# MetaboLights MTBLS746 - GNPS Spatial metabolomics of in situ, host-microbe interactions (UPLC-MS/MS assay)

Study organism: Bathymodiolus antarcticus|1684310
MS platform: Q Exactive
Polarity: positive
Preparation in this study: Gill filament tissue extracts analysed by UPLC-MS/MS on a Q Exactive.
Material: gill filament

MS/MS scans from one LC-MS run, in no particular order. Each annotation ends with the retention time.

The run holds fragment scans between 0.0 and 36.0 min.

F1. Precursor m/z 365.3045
67.0549   34.5 C5H7+
69.0705   45.8 C5H9+
81.0704   77.3 C6H9+
83.0861   46.7 C6H11+
95.0860   100.0 C7H11+
97.1017   40.7 C7H13+
109.1015   59.8 C8H13+
121.1014   37.0 C9H13+
291.2678   28.2
365.3045   95.8 C23H41O3+ precursor
Assignment: The ion is C23H41O3+. Class: Glycerolipids. Estimated probability 0.99. Observed at 16.5 min.

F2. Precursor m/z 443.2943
67.0231   11.5
69.0705   23.0 C5H9+
81.0704   100.0 C6H9+
95.0860   26.5 C7H11+
109.1015   15.2 C8H13+
121.1014   11.5 C9H13+
187.0753   18.9 C12H11O2+
225.0909   17.3 C15H13O2+
251.1063   13.3
443.2954   11.3 C31H39O2+ precursor
Assignment: The ion is C31H39O2+. Class: Prenol lipids. Estimated probability 0.95. Observed at 17.5 min.

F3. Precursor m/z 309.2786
57.0707   25.0 C4H9+
59.0499   100.0 C3H7O+
69.0706   46.5 C5H9+
81.0705   28.5 C6H9+
83.0861   46.9 C6H11+
95.0860   30.1 C7H11+
97.1016   56.7 C7H13+
109.1015   25.1 C8H13+
111.1171   31.4 C8H15+
273.2574   34.7
Assignment: The ion is C20H37O2+. Class: Fatty Acyls. Estimated probability 1.00. Observed at 16.8 min.

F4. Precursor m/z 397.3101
95.0860   21.9 C7H11+
143.0856   17.2 C11H11+
145.1012   32.4 C11H13+
173.0962   31.2 C12H13O+
193.1950   18.4 C14H25+
313.2524   20.5
351.2682   100.0 C25H35O+ (C2H6O lost)
351.3035   67.6
379.2993   75.3
397.3098   50.8 C27H41O2+ precursor
Assignment: The ion is C27H41O2+. Estimated probability 0.99. Observed at 15.3 min.

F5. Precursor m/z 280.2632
81.0704   50.5 C6H9+
83.0861   39.2 C6H11+
95.0860   72.4 C7H11+
97.1016   36.8 C7H13+
109.1015   57.2 C8H13+
149.0233   55.0
150.0267   47.8
245.2263   74.7 C18H29+ (H2O + NH3 lost)
263.2368   100.0 C18H31O+ (NH3 lost)
280.2633   49.7 C18H34NO+ precursor
Assignment: The ion is C18H34NO+. May be an in-source fragment. Estimated probability 0.99. Observed at 15.1 min.

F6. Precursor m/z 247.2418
81.0704   23.2 C6H9+
93.0703   16.9 C7H9+
95.0859   30.5 C7H11+
107.0858   21.8 C8H11+
109.1014   19.0 C8H13+
121.1013   49.1 C9H13+
135.1167   61.2 C10H15+
149.1324   38.5 C11H17+ (C7H14 lost)
163.1479   22.0 C12H19+ (C6H12 lost)
247.2417   100.0 C18H31+ precursor
Assignment: The ion is C18H31+. Estimated probability 1.00. Observed at 15.9 min.

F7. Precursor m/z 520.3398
81.0704   7.6 C6H9+
86.0969   33.9 C5H12N+
95.0859   10.0 C7H11+
104.1073   100.0 C5H14NO+
109.1015   7.5 C8H13+
124.9999   11.6 C2H6O4P+
181.0259   18.3 C5H10O5P+
184.0733   35.6 C5H15NO4P+
240.0993   23.6 C8H19NO5P+
379.3202   23.5
Assignment: The ion is C26H51NO7P+. Class: Glycerophospholipids. Estimated probability 0.99. Observed at 15.8 min.

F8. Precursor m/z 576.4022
80.9483   4.4
86.0970   11.5 C5H12N+
104.1074   55.3 C5H14NO+
184.0733   100.0 C5H15NO4P+
Assignment: Lipid: LPC 22:2 (C30H58NO7P, [M+H]+). The chain is known only by its carbons and double bonds. Observed at 16.6 min.

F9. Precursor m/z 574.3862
86.0969   12.0 C5H12N+
104.1073   49.1 C5H14NO+
184.0733   100.0 C5H15NO4P+
Assignment: Fragments are those of a lysophosphatidylcholine. Mass fits LPC 22:3, C30H56NO7P, as [M+H]+. Double-bond position and branching are not determined. Observed at 15.6 min.

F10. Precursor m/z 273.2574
81.0704   10.8 C6H9+
95.0859   16.9 C7H11+
119.0857   13.9 C9H11+
121.1013   23.4 C9H13+
133.1012   24.7 C10H13+
135.1168   11.9 C10H15+
147.1168   20.8 C11H15+
161.1325   38.1 C12H17+
175.1481   26.4 C13H19+ (C7H14 lost)
273.2574   100.0 C20H33+ precursor
Assignment: The ion is C20H33+. Estimated probability 1.00. Observed at 16.7 min.

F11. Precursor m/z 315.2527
81.0704   11.0 C6H9+
111.1171   5.8 C8H15+
121.1014   40.7 C9H13+
139.1117   88.5 C9H15O+
149.0961   12.8 C10H13O+
157.1223   15.5 C9H17O2+
167.1066   8.3 C10H15O2+
185.1172   13.3 C10H17O3+
203.1277   100.0 C10H19O4+
259.1901   6.2 C14H27O4+ (C4H8 lost)
Assignment: Putatively Dibutyl sebacate (C18H34O4, [M+H]+): CCCCOC(=O)CCCCCCCCC(=O)OCCCC. Belongs to Lipids and lipid-like molecules > Fatty Acyls. Observed at 15.0 min.

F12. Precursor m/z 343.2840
55.0550   5.8 C4H7+
57.0707   21.5 C4H9+
71.0863   21.0 C5H11+
83.0498   6.3 C5H7O+
85.1017   6.2 C6H13+
101.0600   73.5 C5H9O2+
111.0443   100.0 C6H7O2+
129.0547   68.3 C6H9O3+
147.0652   19.8 C6H11O4+
240.2319   63.1
Assignment: Likely formula C20H38O4 ([M+H]+, ion C20H39O4+). Class: Fatty Acyls. Estimated probability 0.98. Observed at 17.0 min.
Candidates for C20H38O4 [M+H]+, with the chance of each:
- 6-oxo-6-tetradecoxyhexanoic acid, CCCCCCCCCCCCCCOC(=O)CCCCC(=O)O: 0.15
- something else: 0.85

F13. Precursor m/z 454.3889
60.0816   15.5 C3H10N+
85.0290   100.0 C4H5O2+
454.3889   36.7 C27H52NO4+ precursor
Assignment: Fragments are those of a acylcarnitine. Mass fits CAR 20:1, C27H51NO4, as [M+H]+. Observed at 15.2 min.

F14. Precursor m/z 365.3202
81.0705   3.8 C6H9+
83.0860   3.2 C6H11+
95.0860   11.9 C7H11+
97.1016   3.3 C7H13+
109.1015   4.9 C8H13+
123.1170   3.3 C9H15+
157.1012   36.1 C12H13+
159.1168   37.9 C12H15+
171.1165   3.5 C13H15+
365.3200   100.0 C27H41+ precursor
Assignment: Best ion formula, uncertain: C27H41+. Estimated probability 0.78. Observed at 16.0 min.

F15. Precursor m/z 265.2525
69.0705   51.9 C5H9+
81.0704   48.1 C6H9+
83.0860   69.4 C6H11+
95.0859   57.4 C7H11+
97.1016   67.0 C7H13+
109.1015   38.3 C8H13+
111.1171   35.0 C8H15+
135.1168   47.0 C10H15+
247.2418   54.4 C18H31+ (H2O lost)
265.2522   100.0 C18H33O+ precursor
Assignment: C18H34O2, seen as [M+H-H2O]+: FA 18:1. Double-bond position and branching are not determined. Observed at 15.8 min.

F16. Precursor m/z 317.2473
81.0705   27.4 C6H9+
95.0860   28.5 C7H11+
109.1015   27.1 C8H13+
121.1014   33.6 C9H13+
133.1012   28.4 C10H13+
135.1168   23.1 C10H15+
147.1168   28.4 C11H15+
161.1325   32.8 C12H17+
175.1481   26.4 C13H19+
317.2471   100.0 C21H33O2+ precursor
Assignment: The ion is C21H33O2+. Estimated probability 1.00. Observed at 17.2 min.

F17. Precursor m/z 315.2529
80.9484   20.5
81.0705   11.4 C6H9+
97.1016   8.4 C7H13+
121.1014   44.0 C9H13+
139.1117   93.2 C9H15O+
149.0960   12.8 C10H13O+
157.1223   16.3 C9H17O2+
167.1066   8.2 C10H15O2+
185.1172   14.3 C10H17O3+
203.1277   100.0 C10H19O4+
Assignment: Likely formula C18H34O4 ([M+H]+, ion C18H35O4+). Class: Fatty Acyls. Estimated probability 1.00. Observed at 16.1 min.
Candidates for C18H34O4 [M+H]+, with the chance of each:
- Dibutyl sebacate, CCCCOC(=O)CCCCCCCCC(=O)OCCCC: 0.28
- bis(2-methylpropyl) decanedioate, CC(C)COC(=O)CCCCCCCCC(=O)OCC(C)C: 0.06
- 1-O-butyl 10-O-(2-methylpropyl) decanedioate, CCCCOC(=O)CCCCCCCCC(=O)OCC(C)C: 0.03
- something else: 0.63

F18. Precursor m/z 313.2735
57.0707   96.8 C4H9+
71.0862   68.0 C5H11+
80.9484   74.1
81.0705   32.3 C6H9+
83.0860   38.5 C6H11+
85.1017   64.0 C6H13+
91.0547   27.6 C7H7+
95.0860   51.9 C7H11+
109.1016   28.5 C8H13+
313.2730   100.0 C19H37O3+ precursor
Assignment: The ion is C19H37O3+. Estimated probability 1.00. Observed at 16.4 min.

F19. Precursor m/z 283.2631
57.0707   65.3 C4H9+
69.0705   81.6 C5H9+
71.0861   48.8 C5H11+
81.0704   52.2 C6H9+
83.0861   100.0 C6H11+
95.0860   65.8 C7H11+
97.1016   92.4 C7H13+
248.2452   80.1
266.2557   67.7
283.2631   68.5 C18H35O2+ precursor
Assignment: The ion is C18H35O2+. Estimated probability 1.00. Observed at 16.3 min.

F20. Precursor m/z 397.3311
69.0706   40.8 C5H9+
81.0704   83.3 C6H9+
83.0861   44.2 C6H11+
95.0860   100.0 C7H11+
97.1016   53.3 C7H13+
109.1014   61.7 C8H13+
121.1013   49.3 C9H13+
123.1170   37.2 C9H15+
287.2731   77.6
305.2834   56.2
Assignment: The ion is C24H45O4+. This ion alone may not settle the call. Estimated probability 0.96. Observed at 17.2 min.

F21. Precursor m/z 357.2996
69.0705   50.7 C5H9+
81.0704   63.8 C6H9+
83.0861   61.9 C6H11+
95.0860   81.1 C7H11+
97.1016   52.1 C7H13+
109.1015   54.4 C8H13+
121.1014   100.0 C9H13+
135.1168   96.0 C10H15+
247.2419   81.6 C18H31+
265.2522   41.6
Assignment: Lipid MG 18:1 (C21H40O4, [M+H]+); chains and positions are not fixed. Estimated probability 0.97. Observed at 16.0 min.

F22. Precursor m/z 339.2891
57.0707   38.9 C4H9+
69.0705   65.8 C5H9+
81.0705   56.3 C6H9+
83.0861   82.1 C6H11+
95.0860   77.2 C7H11+
97.1016   56.5 C7H13+
109.1015   43.9 C8H13+
121.1014   44.8 C9H13+
135.1169   34.1 C10H15+
339.2889   100.0 C21H39O3+ precursor
Assignment: The ion is C21H39O3+. Class: Glycerolipids. May be an in-source fragment. Estimated probability 1.00. Observed at 16.0 min.

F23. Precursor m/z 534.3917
86.0970   9.0 C5H12N+
104.1074   100.0 C5H14NO+
168.0784   50.8 C5H15NO3P+
184.0733   17.4 C5H15NO4P+
516.3824   5.0 C28H55NO5P+ (H2O lost)
534.3905   7.5 C28H57NO6P+ precursor
Assignment: The ion is C28H57NO6P+. Class: Glycerophospholipids. Estimated probability 0.99. Observed at 16.0 min.

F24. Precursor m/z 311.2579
57.0706   60.9 C4H9+
69.0705   81.7 C5H9+
81.0704   52.3 C6H9+
83.0861   100.0 C6H11+
95.0860   54.2 C7H11+
97.1016   88.3 C7H13+
111.1171   44.9 C8H15+
135.1168   41.1 C10H15+
276.2763   70.4
294.2868   50.9
Assignment: The ion is C19H35O3+. Estimated probability 1.00. Observed at 17.4 min.

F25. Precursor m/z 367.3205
57.0707   23.1 C4H9+
67.0550   26.1 C5H7+
69.0706   47.1 C5H9+
81.0704   48.5 C6H9+
83.0861   43.2 C6H11+
95.0860   52.5 C7H11+
97.1016   34.7 C7H13+
109.1014   33.7 C8H13+
121.1013   18.3 C9H13+
367.3202   100.0 C23H43O3+ precursor
Assignment: Lipid MG 20:1 (C23H44O4, [M+H-H2O]+); chains and positions are not fixed. Estimated probability 0.92. Observed at 15.2 min.

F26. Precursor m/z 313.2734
57.0343   23.4 C3H5O+
57.0707   79.8 C4H9+
71.0861   73.2 C5H11+
81.0704   25.1 C6H9+
83.0861   23.9 C6H11+
85.1017   55.0 C6H13+
95.0860   42.1 C7H11+
97.1016   16.8 C7H13+
109.1015   25.1 C8H13+
313.2732   100.0 C19H37O3+ precursor
Assignment: Lipid MG 16:0 (C19H38O4, [M+H-H2O]+); chains and positions are not fixed. Estimated probability 0.92. Observed at 15.7 min.

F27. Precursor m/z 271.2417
121.1013   7.8 C9H13+
131.0855   14.1 C10H11+
133.1012   6.7 C10H13+
145.1011   13.5 C11H13+
159.1168   12.4 C12H15+
173.1324   22.3 C13H17+ (C7H14 lost)
175.1480   6.6 C13H19+ (C7H12 lost)
187.1480   12.4 C14H19+ (C6H12 lost)
189.1636   10.2 C14H21+ (C6H10 lost)
271.2416   100.0 C20H31+ precursor
Assignment: The ion is C20H31+. Estimated probability 1.00. Observed at 15.8 min.

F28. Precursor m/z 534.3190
57.0343   20.6 C3H5O+
81.0704   9.0 C6H9+
88.0398   10.4 C3H6NO2+
95.0860   9.2 C7H11+
103.0393   100.0 C4H7O3+
109.1014   6.6 C8H13+
123.1169   6.3 C9H15+
157.0494   18.6 C7H9O4+
184.0734   7.0 C5H15NO4P+
393.2992   16.5
Assignment: The ion is C26H49NO8P+. Class: Glycerophospholipids. Estimated probability 0.97. Observed at 15.3 min.
